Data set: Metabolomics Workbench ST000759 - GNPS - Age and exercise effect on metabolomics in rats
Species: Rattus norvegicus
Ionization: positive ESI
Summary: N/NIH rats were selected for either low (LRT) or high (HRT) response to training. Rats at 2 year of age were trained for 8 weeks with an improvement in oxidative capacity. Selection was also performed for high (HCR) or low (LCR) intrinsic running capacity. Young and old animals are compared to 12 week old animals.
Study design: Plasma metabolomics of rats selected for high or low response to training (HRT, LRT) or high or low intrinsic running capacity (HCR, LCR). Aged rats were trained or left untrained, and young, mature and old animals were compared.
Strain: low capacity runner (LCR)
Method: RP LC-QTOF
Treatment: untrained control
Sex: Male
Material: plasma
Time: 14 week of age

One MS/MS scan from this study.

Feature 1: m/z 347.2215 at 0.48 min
High, above 50% of base peak: 347.2209 [C21H31O4+ precursor]
Mid, 10-50%: 329.2133 [C21H29O3+ loss of H2O]
Low, below 10%: 121.0646 [C8H9O+] / 123.0797 [C8H11O+] / 133.1022 [C10H13+] / 157.1011 [C12H13+] / 171.1164 [C13H15+] / 175.1085 / 239.1383 / 253.1588 [C18H21O+ loss of C3H10O3] / 269.1897 [C19H25O+ loss of C2H6O3] / 281.1896 [C20H25O+ loss of CH6O3] / 293.1883 / 311.2013 [C21H27O2+ loss of 2 H2O]
-> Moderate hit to Corticosterone, CC12CCC(=O)C=C1CCC1C2C(O)CC2(C)C(C(=O)CO)CCC12; C21H30O4 as [M+H]+. The formula is firmer than the structure.
